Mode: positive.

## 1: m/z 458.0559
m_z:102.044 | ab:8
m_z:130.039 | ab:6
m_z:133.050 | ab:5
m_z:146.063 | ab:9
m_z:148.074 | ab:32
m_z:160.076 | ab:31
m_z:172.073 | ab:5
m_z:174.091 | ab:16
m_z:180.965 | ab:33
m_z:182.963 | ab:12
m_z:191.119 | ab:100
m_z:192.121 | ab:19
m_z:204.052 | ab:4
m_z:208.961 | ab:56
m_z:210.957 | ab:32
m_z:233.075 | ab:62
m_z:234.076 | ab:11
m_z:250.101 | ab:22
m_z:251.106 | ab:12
Level 3: C21H20BrN3O2S | [M+H]+ | O=C(C=Cc1ccc(Br)cc1)NC(=S)N1CC2CC(C1)c1cccc(=O)n1C2 or isomer. Class: Alkaloids and derivatives > Lupin alkaloids. Retention time: 4.8 min.
Peaks:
  130.039 = C7H4N3+
  146.063 = C6H12NOS+
  148.074 = C9H10NO+
  160.076 = C10H10NO+
  174.091 = C11H12NO+
  180.965 = C8H6Br+
  191.119 = C11H15N2O+
  208.961 = C9H6BrO+
  233.075 = C12H13N2OS+
  251.106 = C17H15O2+

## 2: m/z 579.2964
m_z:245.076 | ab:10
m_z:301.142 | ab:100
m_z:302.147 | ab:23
Ion formula C32H44NaO8+; adduct and structure open. Retention time: 6.3 min.
Peaks:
  245.076 = C12H14NaO4+

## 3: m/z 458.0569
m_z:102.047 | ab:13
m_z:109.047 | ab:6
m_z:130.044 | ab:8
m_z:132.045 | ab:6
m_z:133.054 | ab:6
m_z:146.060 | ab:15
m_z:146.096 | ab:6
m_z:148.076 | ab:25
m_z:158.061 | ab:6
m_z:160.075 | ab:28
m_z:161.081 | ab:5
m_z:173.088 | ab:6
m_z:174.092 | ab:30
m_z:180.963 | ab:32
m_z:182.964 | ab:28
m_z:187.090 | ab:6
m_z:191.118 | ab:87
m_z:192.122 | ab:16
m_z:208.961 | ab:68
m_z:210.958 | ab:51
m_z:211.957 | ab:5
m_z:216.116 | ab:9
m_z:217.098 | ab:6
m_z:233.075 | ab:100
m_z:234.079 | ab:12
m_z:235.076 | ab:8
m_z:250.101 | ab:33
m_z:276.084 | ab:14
Level 2: C21H20BrN3O2S | [M+H]+ | O=C(C=Cc1ccc(Br)cc1)NC(=S)N1CC2CC(C1)c1cccc(=O)n1C2. Class: Alkaloids and derivatives / Lupin alkaloids. Retention time: 4.3 min.
Peaks:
  130.044 = C4H8N3S+
  132.045 = C8H6NO+
  146.060 = C9H8NO+
  146.096 = C10H12N+
  148.076 = C9H10NO+
  158.061 = C10H8NO+
  160.075 = C10H10NO+
  174.092 = C11H12NO+
  187.090 = C8H15N2OS+
  191.118 = C11H15N2O+ (*N1CC2CC(C1)c1cccc(=O)n1C2)
  208.961 = C9H6BrO+ (*C(=O)C=Cc1ccc(Br)cc1)
  217.098 = C12H13N2O2+
  233.075 = C12H13N2OS+ (*C(=S)N1CC2CC(C1)c1cccc(=O)n1C2)
  250.101 = C12H16N3OS+ (*NC(=S)N1CC2CC(C1)c1cccc(=O)n1C2)

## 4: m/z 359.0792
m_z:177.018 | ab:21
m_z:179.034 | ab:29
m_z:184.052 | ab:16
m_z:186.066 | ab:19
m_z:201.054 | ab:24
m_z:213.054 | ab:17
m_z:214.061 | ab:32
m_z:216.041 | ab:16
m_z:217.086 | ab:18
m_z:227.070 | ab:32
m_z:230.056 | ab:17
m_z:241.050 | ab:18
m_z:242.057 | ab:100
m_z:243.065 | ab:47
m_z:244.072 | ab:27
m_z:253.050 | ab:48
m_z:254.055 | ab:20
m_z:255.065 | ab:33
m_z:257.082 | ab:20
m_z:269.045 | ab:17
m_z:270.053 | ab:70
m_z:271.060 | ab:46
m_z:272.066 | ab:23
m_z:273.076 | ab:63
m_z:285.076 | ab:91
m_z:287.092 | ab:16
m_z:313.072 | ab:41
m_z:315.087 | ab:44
Neutral formula C18H14O8 ([M+H]+); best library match Psoromic acid, SMILES COc1cc(C(=O)O)c2c(c1C)OC(=O)c1c(C)cc(O)c(C=O)c1O2. (Depsides and depsidones). Retention time: 5.3 min.
Peaks:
  177.018 = C9H5O4+
  179.034 = C9H7O4+
  201.054 = C12H9O3+
  227.070 = C14H11O3+
  241.050 = C14H9O4+
  243.065 = C14H11O4+
  253.050 = C15H9O4+
  255.065 = C15H11O4+
  257.082 = C15H13O4+
  269.045 = C15H9O5+ loss of C3H6O3
  271.060 = C15H11O5+ loss of C3H4O3
  273.076 = C15H13O5+ loss of C3H2O3
  285.076 = C16H13O5+ loss of C2H2O3
  287.092 = C16H15O5+ loss of C2O3
  313.072 = C17H13O6+ loss of CH2O2
  315.087 = C17H15O6+ loss of CO2

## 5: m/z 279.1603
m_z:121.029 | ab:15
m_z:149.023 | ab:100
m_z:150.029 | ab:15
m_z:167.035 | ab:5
Ion C16H23O4+, likely [M+H]+ of C16H22O4; structure open. Class: Benzene and substituted derivatives. Retention time: 6.3 min.
Peaks:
  121.029 = C7H5O2+
  149.023 = C8H5O3+
  167.035 = C8H7O4+
Chance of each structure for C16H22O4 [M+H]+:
  Diisobutyl phthalate, CC(C)COC(=O)c1ccccc1C(=O)OCC(C)C (0.10)
  Octyl hydrogen phthalate, CCCCCCCCOC(=O)c1ccccc1C(=O)O (0.09)
  Dibutyl phthalate, CCCCOC(=O)c1ccccc1C(=O)OCCCC (0.06)
  something else (0.75)

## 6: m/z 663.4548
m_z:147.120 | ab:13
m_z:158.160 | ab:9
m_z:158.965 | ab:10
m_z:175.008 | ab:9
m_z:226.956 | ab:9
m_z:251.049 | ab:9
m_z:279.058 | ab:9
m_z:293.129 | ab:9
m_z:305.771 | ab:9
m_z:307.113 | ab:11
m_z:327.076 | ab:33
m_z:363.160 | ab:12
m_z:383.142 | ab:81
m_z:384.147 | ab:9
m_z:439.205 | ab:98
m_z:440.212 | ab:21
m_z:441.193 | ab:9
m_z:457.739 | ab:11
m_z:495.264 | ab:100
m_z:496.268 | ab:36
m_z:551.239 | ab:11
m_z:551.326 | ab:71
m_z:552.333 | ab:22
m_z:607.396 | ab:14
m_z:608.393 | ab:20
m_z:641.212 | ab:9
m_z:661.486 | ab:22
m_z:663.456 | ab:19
Formula C42H63O4P, ion [M+H]+. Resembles Tris(2,4-di-tert-butylphenyl)phosphate (CC(C)(C)c1ccc(OP(=O)(Oc2ccc(C(C)(C)C)cc2C(C)(C)C)Oc2ccc(C(C)(C)C)cc2C(C)(C)C)c(C(C)(C)C)c1) but not peak for peak; possibly an isomer. (Organic acids and derivatives / Organic phosphoric acids and derivatives). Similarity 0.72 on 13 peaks. Retention time: 8.6 min.
Peaks:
  327.076 = C18H16O4P+
  383.142 = C22H24O4P+
  439.205 = C26H32O4P+
  495.264 = C30H40O4P+
  551.326 = C34H48O4P+
  607.396 = C38H56O4P+ loss of C4H8
  663.456 = precursor

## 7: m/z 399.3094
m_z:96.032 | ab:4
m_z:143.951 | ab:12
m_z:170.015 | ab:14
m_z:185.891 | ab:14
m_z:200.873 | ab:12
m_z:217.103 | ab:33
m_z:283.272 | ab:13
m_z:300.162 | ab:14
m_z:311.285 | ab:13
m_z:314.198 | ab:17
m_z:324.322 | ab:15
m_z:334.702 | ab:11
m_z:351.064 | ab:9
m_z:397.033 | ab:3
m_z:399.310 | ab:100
Unknown. Retention time: 6.8 min.

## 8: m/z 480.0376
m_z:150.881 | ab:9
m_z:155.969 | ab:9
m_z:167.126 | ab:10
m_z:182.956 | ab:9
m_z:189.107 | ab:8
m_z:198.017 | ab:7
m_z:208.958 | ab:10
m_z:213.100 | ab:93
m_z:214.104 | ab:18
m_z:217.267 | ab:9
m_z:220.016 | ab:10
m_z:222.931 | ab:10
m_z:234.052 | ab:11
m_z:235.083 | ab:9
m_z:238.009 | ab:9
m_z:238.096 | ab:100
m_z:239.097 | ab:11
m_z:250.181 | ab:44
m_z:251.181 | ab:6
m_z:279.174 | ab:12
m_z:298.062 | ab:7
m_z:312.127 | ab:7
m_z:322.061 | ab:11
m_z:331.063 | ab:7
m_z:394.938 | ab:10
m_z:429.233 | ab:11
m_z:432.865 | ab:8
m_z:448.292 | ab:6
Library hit: n12c(cccc1=O)C1CC(CN(C(=S)NC(=O)C=Cc3ccc(Br)cc3)C1)C2; C21H20BrN3O2S; [M+Na]+. (Alkaloids and derivatives > Lupin alkaloids). Retention time: 4.8 min.
Peaks:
  150.881 = HBrNaOS+
  182.956 = C6H4BrN2+
  213.100 = C11H14N2NaO+
  234.052 = C13H9NNaO2+
  322.061 = C15H13N3NaO2S+

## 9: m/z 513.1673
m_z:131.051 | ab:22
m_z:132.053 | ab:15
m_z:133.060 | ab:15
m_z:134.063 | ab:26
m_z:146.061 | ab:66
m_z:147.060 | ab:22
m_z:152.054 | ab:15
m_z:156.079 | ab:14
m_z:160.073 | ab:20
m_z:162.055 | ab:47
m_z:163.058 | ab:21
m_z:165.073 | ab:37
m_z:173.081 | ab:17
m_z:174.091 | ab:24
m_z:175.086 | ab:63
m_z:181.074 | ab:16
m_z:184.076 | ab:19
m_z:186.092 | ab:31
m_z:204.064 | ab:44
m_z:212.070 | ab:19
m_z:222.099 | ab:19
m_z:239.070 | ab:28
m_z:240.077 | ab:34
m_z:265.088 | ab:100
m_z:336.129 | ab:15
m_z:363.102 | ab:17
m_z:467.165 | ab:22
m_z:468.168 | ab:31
C29H24N2O7, seen as [M+H]+; assigned to CC(Oc1ccc2c(-c3ccccc3)cc(=O)oc2c1)C(=O)NC(Cc1c[nH]c2ccc(O)cc12)C(=O)O. Class: Neoflavonoids. Retention time: 4.7 min.
Peaks:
  133.060 = C4H9N2O3+
  146.061 = C9H8NO+ (*Cc1c[nH]c2ccc(O)cc12)
  152.054 = C4H10NO5+
  162.055 = C9H8NO2+
  173.081 = C8H13O4+
  174.091 = C11H12NO+
  175.086 = C10H11N2O+
  184.076 = C12H10NO+
  186.092 = C12H12NO+
  204.064 = C11H10NO3+ (*C(Cc1c[nH]c2ccc(O)cc12)C(=O)O)
  212.070 = C13H10NO2+
  239.070 = C15H11O3+ (*Oc1ccc2c(-c3ccccc3)cc(=O)oc2c1)
  265.088 = C17H13O3+ (*C(C)Oc1ccc2c(-c3ccccc3)cc(=O)oc2c1)
  467.165 = C28H23N2O5+ loss of CH2O2
Chance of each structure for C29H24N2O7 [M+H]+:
  CC(Oc1ccc2c(-c3ccccc3)cc(=O)oc2c1)C(=O)NC(Cc1c[nH]c2ccc(O)cc12)C(=O)O (0.94)
  something else (0.06)

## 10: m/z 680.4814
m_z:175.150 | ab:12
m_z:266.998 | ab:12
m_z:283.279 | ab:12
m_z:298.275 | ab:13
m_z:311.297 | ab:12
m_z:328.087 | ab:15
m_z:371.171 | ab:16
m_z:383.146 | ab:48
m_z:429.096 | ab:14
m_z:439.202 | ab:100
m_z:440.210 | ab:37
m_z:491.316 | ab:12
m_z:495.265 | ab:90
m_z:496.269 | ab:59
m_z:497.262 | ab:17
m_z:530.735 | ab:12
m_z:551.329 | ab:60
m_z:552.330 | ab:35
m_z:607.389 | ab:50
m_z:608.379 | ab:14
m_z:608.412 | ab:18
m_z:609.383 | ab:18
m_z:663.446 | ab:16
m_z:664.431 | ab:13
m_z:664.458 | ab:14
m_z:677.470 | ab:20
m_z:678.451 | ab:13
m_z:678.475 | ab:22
Ion formula C42H67NO4P+; adduct and structure open. Another ion of the same compound would help confirm this. Retention time: 8.5 min.
Peaks:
  175.150 = C13H19+
  383.146 = C22H24O4P+
  439.202 = C26H32O4P+
  495.265 = C30H40O4P+
  551.329 = C34H48O4P+
  552.330 = C33H47NO4P+
  607.389 = C38H56O4P+ loss of C4H11N
  664.458 = C41H63NO4P+ loss of CH4

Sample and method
Mass spectrometer: maXis
Method: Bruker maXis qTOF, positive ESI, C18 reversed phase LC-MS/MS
Run type: standard
Material: natural product library compound MLS001076861
Study: NIH Natural Products Library
MassIVE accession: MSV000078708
